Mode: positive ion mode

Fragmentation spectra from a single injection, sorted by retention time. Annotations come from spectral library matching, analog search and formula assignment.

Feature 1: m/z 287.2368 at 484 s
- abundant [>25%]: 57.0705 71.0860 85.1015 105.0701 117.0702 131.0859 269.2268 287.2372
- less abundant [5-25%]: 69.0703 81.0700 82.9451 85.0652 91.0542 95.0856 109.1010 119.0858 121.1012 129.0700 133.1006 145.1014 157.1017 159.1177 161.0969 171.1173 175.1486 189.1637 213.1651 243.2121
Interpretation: Ion formula C20H31O+; adduct and structure open. Confidence 1.00.

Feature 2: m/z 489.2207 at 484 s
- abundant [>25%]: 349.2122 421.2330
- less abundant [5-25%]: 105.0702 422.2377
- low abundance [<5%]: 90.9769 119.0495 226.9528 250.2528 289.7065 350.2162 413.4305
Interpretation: Unassigned.

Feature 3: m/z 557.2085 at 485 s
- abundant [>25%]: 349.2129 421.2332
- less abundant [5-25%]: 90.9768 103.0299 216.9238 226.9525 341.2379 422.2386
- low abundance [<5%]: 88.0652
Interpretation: Unknown.

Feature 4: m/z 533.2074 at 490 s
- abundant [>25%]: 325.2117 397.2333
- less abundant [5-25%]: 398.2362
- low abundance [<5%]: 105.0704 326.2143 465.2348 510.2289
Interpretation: Not annotated.

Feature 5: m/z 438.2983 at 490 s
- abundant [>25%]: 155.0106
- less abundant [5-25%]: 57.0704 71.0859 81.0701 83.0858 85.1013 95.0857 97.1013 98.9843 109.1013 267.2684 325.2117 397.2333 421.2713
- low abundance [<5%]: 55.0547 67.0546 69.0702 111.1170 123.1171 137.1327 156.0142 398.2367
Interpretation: Ion formula C21H45NO6P+; adduct and structure open. Confidence 0.99.
Possible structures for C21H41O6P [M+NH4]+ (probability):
- CPA(18:0/0:0), CCCCCCCCCCCCCCCCCC(=O)OCC1COP(=O)(O)O1: 0.45
- CCCCCCCC=CCCCCCCCCC1OCC(COP(=O)(O)O)O1: 0.03
- not listed: 0.52

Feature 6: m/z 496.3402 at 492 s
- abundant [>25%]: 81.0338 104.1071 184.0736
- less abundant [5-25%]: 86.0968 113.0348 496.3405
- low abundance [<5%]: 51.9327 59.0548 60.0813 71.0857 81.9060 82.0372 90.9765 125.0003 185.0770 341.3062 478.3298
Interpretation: [M+H]+ of LPC 16:0, C24H50NO7P (rule-based lipid annotation). Branching and the place of the chain on the backbone are not determined.

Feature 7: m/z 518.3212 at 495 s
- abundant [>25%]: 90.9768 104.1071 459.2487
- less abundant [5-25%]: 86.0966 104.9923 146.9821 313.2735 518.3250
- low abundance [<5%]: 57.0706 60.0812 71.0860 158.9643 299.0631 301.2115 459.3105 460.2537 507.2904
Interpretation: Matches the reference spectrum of LPC 16:0: C24H50NO7P, ion [M+Na]+. Class: lysophosphatidylcholine.

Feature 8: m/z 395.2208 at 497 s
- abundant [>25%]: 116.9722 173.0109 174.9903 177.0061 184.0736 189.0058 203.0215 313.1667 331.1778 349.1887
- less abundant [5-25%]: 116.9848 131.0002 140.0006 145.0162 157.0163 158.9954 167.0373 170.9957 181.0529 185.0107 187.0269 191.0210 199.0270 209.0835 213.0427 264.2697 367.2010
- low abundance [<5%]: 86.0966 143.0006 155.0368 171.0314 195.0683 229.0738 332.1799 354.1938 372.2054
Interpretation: No annotation.

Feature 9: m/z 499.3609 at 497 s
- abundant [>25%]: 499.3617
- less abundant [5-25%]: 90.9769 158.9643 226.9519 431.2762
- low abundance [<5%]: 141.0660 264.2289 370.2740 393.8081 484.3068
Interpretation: No annotation.

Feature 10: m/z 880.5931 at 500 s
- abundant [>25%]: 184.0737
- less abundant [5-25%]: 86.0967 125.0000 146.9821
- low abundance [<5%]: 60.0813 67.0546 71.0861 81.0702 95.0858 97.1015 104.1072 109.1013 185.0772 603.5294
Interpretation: No annotation.

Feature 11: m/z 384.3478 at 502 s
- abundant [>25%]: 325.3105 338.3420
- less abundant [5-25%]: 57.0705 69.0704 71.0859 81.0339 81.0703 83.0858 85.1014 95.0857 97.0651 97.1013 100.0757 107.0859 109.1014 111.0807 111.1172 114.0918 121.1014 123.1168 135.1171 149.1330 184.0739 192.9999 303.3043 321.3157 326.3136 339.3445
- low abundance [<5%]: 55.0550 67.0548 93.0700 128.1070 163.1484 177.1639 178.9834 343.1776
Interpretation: Likely formula C23H45NO3 ([M+H]+, ion C23H46NO3+). Confidence 0.76.

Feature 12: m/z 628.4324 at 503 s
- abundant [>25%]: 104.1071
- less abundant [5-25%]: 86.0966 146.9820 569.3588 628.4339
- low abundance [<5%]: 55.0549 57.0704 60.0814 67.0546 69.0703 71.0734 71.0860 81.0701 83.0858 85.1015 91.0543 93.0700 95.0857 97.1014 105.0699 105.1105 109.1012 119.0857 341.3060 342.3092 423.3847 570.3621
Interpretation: Lipid LPC 24:1 (C32H64NO7P, [M+Na]+); chains and positions are not fixed. Confidence 0.94.

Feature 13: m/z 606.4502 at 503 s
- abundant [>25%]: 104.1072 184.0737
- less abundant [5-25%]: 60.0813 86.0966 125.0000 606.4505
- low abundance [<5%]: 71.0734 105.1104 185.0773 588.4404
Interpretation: [M+H]+ of LPC 24:1, C32H64NO7P (rule-based lipid annotation). Double-bond position and branching are not determined.

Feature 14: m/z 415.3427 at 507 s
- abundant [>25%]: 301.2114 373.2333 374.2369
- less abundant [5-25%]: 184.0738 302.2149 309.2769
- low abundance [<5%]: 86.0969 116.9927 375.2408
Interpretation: Not annotated.

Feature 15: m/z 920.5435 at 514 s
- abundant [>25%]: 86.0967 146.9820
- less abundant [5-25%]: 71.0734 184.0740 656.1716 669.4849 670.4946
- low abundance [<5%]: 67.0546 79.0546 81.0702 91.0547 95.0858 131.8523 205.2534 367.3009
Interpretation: No confident match or formula.

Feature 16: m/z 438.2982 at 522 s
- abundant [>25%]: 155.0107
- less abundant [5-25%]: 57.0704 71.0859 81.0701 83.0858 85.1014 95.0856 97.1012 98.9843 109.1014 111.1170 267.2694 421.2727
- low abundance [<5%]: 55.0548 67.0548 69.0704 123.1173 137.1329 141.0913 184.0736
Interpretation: Ion formula C21H45NO6P+; adduct and structure open. Confidence 0.99.
Possible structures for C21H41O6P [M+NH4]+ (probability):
- CPA(18:0/0:0), CCCCCCCCCCCCCCCCCC(=O)OCC1COP(=O)(O)O1: 0.45
- CCCCCCCC=CCCCCCCCCC1OCC(COP(=O)(O)O)O1: 0.03
- not listed: 0.52

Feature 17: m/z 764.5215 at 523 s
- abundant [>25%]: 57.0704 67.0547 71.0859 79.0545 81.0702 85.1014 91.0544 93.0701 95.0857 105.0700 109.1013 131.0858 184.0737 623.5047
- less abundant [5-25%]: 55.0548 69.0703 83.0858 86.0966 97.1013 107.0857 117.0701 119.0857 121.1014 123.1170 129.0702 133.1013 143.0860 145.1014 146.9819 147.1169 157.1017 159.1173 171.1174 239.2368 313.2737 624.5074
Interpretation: Ion formula C43H75NO8P+; adduct and structure open. Likely class: Glycerophospholipids. Confidence 0.99.

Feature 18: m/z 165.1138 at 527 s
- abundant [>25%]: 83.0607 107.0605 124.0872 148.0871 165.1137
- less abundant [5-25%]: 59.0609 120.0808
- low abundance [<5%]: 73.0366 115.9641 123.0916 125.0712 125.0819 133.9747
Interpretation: Ion formula C8H13N4+; adduct and structure open. Confidence 1.00.
